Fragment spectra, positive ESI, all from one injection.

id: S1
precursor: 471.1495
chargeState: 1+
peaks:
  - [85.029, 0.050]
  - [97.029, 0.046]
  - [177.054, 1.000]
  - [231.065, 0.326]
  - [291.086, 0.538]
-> Composition C21H27O12+; not identified further. Confidence 0.93. Observed at 223 s.
Peak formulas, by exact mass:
291.086: C15H15O6+
231.065: C13H11O4+
177.054: C10H9O3+
97.029: C5H5O2+
85.029: C4H5O2+

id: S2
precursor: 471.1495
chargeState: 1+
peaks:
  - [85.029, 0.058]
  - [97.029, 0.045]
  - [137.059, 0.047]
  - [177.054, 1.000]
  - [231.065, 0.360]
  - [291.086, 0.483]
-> Composition C21H27O12+; not identified further. Confidence 0.93. Observed at 224 s.
Peak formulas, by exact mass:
291.086: C15H15O6+
231.065: C13H11O4+
177.054: C10H9O3+
137.059: C8H9O2+
97.029: C5H5O2+
85.029: C4H5O2+

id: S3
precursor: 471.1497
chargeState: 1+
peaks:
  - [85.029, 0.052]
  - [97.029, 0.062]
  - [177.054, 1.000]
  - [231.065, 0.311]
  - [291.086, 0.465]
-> Composition C21H27O12+; not identified further. Confidence 0.93. Observed at 224 s.
Peak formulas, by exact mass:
291.086: C15H15O6+
231.065: C13H11O4+
177.054: C10H9O3+
97.029: C5H5O2+
85.029: C4H5O2+

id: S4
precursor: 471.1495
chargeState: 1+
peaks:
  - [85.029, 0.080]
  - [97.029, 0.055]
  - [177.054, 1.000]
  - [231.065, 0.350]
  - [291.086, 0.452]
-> Composition C21H27O12+; not identified further. Confidence 0.93. Observed at 225 s.
Peak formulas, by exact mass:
291.086: C15H15O6+
231.065: C13H11O4+
177.054: C10H9O3+
97.029: C5H5O2+
85.029: C4H5O2+

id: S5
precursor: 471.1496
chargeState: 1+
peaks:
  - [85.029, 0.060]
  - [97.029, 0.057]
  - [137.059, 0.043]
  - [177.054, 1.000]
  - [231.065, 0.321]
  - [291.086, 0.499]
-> Composition C21H27O12+; not identified further. Confidence 0.93. Observed at 226 s.
Peak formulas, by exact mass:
291.086: C15H15O6+
231.065: C13H11O4+
177.054: C10H9O3+
137.059: C8H9O2+
97.029: C5H5O2+
85.029: C4H5O2+

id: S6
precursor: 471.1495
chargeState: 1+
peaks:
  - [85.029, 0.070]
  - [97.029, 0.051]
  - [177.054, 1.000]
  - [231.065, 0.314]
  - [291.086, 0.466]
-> Composition C21H27O12+; not identified further. Confidence 0.93. Observed at 226 s.
Peak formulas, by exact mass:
291.086: C15H15O6+
231.065: C13H11O4+
177.054: C10H9O3+
97.029: C5H5O2+
85.029: C4H5O2+

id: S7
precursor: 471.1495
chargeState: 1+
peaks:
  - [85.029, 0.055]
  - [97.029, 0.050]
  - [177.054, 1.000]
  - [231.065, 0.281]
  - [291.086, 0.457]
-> Composition C21H27O12+; not identified further. Confidence 0.93. Observed at 227 s.
Peak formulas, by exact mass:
291.086: C15H15O6+
231.065: C13H11O4+
177.054: C10H9O3+
97.029: C5H5O2+
85.029: C4H5O2+

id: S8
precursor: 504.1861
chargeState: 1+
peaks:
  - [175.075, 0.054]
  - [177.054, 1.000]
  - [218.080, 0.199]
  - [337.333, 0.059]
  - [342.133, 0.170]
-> Composition C25H30NO10+; not identified further. Confidence 0.91. Observed at 227 s.
Peak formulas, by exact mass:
342.133: C19H20NO5+
218.080: C12H12NO3+
177.054: C10H9O3+
175.075: C11H11O2+

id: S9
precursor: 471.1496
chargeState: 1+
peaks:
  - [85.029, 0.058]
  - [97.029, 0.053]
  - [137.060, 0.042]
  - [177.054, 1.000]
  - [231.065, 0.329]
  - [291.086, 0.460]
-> Composition C21H27O12+; not identified further. Confidence 0.93. Observed at 228 s.
Peak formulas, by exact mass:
291.086: C15H15O6+
231.065: C13H11O4+
177.054: C10H9O3+
137.060: C8H9O2+
97.029: C5H5O2+
85.029: C4H5O2+

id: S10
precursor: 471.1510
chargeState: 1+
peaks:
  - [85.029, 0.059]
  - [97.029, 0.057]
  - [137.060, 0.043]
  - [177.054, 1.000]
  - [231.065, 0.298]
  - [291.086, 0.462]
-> Composition C21H27O12+; not identified further. Confidence 0.93. Observed at 231 s.
Peak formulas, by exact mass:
291.086: C15H15O6+
231.065: C13H11O4+
177.054: C10H9O3+
137.060: C8H9O2+
97.029: C5H5O2+
85.029: C4H5O2+

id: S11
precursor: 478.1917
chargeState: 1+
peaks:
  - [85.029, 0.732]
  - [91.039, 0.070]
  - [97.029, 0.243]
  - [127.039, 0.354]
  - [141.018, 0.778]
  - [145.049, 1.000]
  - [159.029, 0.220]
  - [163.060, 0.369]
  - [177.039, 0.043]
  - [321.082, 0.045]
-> Ion C20H32NO12+, likely [M+NH4]+ of C20H28O12; structure open. Class: Organooxygen compounds. Confidence 1.00. Observed at 232 s.
Peak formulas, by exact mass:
321.082: C12H17O10+
177.039: C6H9O6+
163.060: C6H11O5+
159.029: C6H7O5+
145.049: C6H9O4+
141.018: C6H5O4+
127.039: C6H7O3+
97.029: C5H5O2+
91.039: C3H7O3+
85.029: C4H5O2+

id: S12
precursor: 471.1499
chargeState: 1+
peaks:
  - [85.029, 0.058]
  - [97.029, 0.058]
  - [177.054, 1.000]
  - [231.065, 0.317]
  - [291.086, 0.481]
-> Composition C21H27O12+; not identified further. Confidence 0.93. Observed at 232 s.
Peak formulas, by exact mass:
291.086: C15H15O6+
231.065: C13H11O4+
177.054: C10H9O3+
97.029: C5H5O2+
85.029: C4H5O2+

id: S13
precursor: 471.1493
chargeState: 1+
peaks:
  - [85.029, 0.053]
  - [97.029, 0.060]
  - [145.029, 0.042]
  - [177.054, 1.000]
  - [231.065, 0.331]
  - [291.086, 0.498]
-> Composition C21H27O12+; not identified further. Confidence 0.93. Observed at 233 s.
Peak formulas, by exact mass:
291.086: C15H15O6+
231.065: C13H11O4+
177.054: C10H9O3+
145.029: C9H5O2+
97.029: C5H5O2+
85.029: C4H5O2+

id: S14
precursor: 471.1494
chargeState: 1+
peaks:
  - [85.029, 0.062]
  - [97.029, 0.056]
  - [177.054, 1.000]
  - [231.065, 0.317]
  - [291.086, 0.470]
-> Composition C21H27O12+; not identified further. Confidence 0.93. Observed at 235 s.
Peak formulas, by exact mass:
291.086: C15H15O6+
231.065: C13H11O4+
177.054: C10H9O3+
97.029: C5H5O2+
85.029: C4H5O2+

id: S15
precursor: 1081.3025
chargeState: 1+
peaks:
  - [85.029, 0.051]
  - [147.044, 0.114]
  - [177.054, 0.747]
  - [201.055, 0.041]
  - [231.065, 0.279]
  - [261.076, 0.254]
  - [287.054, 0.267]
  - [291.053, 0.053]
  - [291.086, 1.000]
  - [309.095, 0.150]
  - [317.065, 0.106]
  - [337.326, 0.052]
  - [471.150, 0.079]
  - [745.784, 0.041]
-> Ion C48H57O28+, likely [M+H]+ of C48H56O28; structure open. Class: Flavonoids. Confidence 0.98. Observed at 235 s.
Peak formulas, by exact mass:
471.150: C21H27O12+
317.065: C16H13O7+
291.086: C15H15O6+
287.054: C15H11O6+
261.076: C14H13O5+
231.065: C13H11O4+
201.055: C12H9O3+
177.054: C10H9O3+
147.044: C9H7O2+
85.029: C4H5O2+

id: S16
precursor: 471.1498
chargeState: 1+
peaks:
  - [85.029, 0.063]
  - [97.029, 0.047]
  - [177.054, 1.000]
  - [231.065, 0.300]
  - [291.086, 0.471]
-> Composition C21H27O12+; not identified further. Confidence 0.93. Observed at 236 s.
Peak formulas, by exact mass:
291.086: C15H15O6+
231.065: C13H11O4+
177.054: C10H9O3+
97.029: C5H5O2+
85.029: C4H5O2+

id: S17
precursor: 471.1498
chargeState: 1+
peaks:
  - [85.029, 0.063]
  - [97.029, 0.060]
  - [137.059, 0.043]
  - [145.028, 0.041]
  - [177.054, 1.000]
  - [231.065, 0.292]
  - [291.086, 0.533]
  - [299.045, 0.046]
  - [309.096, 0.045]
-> Composition C21H27O12+; not identified further. Confidence 0.93. Observed at 237 s.
Peak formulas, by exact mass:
309.096: C15H17O7+
291.086: C15H15O6+
231.065: C13H11O4+
177.054: C10H9O3+
145.028: C9H5O2+
137.059: C8H9O2+
97.029: C5H5O2+
85.029: C4H5O2+

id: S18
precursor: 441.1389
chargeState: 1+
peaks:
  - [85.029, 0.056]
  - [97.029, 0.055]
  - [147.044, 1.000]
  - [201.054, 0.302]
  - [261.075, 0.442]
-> Ion formula probably C20H25O11+. Confidence 0.83. Observed at 237 s.
Peak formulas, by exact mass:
261.075: C14H13O5+
201.054: C12H9O3+
147.044: C9H7O2+
97.029: C5H5O2+
85.029: C4H5O2+

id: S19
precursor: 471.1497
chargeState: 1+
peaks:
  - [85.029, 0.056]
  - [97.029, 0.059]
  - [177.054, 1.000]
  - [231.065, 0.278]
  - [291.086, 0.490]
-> Composition C21H27O12+; not identified further. Confidence 0.93. Observed at 239 s.
Peak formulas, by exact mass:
291.086: C15H15O6+
231.065: C13H11O4+
177.054: C10H9O3+
97.029: C5H5O2+
85.029: C4H5O2+

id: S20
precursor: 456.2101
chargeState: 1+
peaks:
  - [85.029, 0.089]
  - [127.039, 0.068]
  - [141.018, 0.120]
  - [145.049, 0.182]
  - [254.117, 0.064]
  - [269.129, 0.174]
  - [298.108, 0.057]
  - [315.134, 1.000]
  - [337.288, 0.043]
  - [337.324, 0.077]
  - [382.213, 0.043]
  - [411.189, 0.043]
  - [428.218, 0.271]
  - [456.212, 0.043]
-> Ion C24H30N3O6+, likely [M+H]+ of C24H29N3O6; structure open. Class: Carboxylic acids and derivatives. Confidence 0.94. Observed at 239 s.
Peak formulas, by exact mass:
456.212: C24H30N3O6+ (precursor)
428.218: C23H30N3O5+
382.213: C22H28N3O3+
315.134: C17H19N2O4+
298.108: C17H16NO4+
269.129: C16H17N2O2+
254.117: C16H16NO2+
145.049: C6H9O4+
141.018: C6H5O4+
127.039: C6H7O3+
85.029: C4H5O2+
Candidates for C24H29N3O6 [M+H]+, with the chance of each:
0.53 Renieramide, CC(C)CC1NC(=O)C(N)Cc2ccc(O)c(c2)Oc2ccc(cc2)CC(C(=O)O)NC1=O
0.47 not listed

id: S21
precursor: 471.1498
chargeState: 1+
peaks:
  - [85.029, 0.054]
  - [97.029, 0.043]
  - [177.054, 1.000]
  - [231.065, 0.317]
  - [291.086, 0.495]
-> Composition C21H27O12+; not identified further. Confidence 0.93. Observed at 240 s.
Peak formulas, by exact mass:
291.086: C15H15O6+
231.065: C13H11O4+
177.054: C10H9O3+
97.029: C5H5O2+
85.029: C4H5O2+

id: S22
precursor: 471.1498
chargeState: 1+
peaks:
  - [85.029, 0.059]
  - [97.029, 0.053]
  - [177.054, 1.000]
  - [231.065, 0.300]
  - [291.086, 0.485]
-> Composition C21H27O12+; not identified further. Confidence 0.93. Observed at 240 s.
Peak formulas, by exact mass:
291.086: C15H15O6+
231.065: C13H11O4+
177.054: C10H9O3+
97.029: C5H5O2+
85.029: C4H5O2+

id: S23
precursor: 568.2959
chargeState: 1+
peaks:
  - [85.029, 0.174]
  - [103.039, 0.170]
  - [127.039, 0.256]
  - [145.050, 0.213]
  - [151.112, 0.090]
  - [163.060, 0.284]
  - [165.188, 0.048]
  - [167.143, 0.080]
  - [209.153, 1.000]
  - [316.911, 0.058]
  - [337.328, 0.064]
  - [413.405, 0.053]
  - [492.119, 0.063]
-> Ion C25H46NO13+, likely [M+NH4]+ of C25H42O13; structure open. Confidence 0.96. Observed at 241 s.
Peak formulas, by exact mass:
209.153: C13H21O2+
167.143: C11H19O+
163.060: C6H11O5+
151.112: C10H15O+
145.050: C6H9O4+
127.039: C6H7O3+
103.039: C4H7O3+
85.029: C4H5O2+

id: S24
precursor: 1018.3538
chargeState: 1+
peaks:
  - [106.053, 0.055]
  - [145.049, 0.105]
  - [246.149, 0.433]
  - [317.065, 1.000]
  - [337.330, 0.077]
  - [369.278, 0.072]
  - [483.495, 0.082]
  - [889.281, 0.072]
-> No confident match or formula. Observed at 242 s.

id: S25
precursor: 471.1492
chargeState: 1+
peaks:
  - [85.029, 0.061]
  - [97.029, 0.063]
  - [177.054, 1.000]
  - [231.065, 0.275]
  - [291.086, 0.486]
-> Composition C21H27O12+; not identified further. Confidence 0.93. Observed at 242 s.
Peak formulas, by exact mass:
291.086: C15H15O6+
231.065: C13H11O4+
177.054: C10H9O3+
97.029: C5H5O2+
85.029: C4H5O2+

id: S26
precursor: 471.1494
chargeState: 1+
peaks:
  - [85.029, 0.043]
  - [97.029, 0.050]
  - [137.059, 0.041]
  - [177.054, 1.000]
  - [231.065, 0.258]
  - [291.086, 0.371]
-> Composition C21H27O12+; not identified further. Confidence 0.93. Observed at 243 s.
Peak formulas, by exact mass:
291.086: C15H15O6+
231.065: C13H11O4+
177.054: C10H9O3+
137.059: C8H9O2+
97.029: C5H5O2+
85.029: C4H5O2+

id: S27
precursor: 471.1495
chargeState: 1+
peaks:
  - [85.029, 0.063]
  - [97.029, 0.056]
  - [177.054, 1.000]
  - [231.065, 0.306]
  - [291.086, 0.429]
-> Composition C21H27O12+; not identified further. Confidence 0.93. Observed at 244 s.
Peak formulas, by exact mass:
291.086: C15H15O6+
231.065: C13H11O4+
177.054: C10H9O3+
97.029: C5H5O2+
85.029: C4H5O2+

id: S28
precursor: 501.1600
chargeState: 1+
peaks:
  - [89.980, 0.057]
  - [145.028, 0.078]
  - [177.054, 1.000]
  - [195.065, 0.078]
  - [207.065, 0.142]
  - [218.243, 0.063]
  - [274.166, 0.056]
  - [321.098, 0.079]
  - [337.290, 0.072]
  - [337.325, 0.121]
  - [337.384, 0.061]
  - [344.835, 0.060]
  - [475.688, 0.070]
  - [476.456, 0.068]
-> Composition C22H29O13+; not identified further. Confidence 0.91. Observed at 245 s.
Peak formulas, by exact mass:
321.098: C16H17O7+
207.065: C11H11O4+
195.065: C10H11O4+
177.054: C10H9O3+
145.028: C9H5O2+

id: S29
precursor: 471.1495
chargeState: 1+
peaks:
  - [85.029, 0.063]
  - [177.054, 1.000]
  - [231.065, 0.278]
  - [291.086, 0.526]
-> Composition C21H27O12+; not identified further. Confidence 0.93. Observed at 246 s.
Peak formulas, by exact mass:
291.086: C15H15O6+
231.065: C13H11O4+
177.054: C10H9O3+
85.029: C4H5O2+

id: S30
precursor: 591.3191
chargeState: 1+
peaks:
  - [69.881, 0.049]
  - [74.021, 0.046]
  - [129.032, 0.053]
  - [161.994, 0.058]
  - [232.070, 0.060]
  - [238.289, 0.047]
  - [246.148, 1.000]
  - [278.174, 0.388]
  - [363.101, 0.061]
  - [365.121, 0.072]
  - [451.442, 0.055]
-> Unknown. Observed at 248 s.

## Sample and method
Sample origin: Mesembryanthemum cordifolium
Mass spectrometer: Orbitrap Fusion
Sample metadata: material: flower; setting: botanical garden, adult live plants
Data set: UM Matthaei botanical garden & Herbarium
Tags: Plant peptides
Accession: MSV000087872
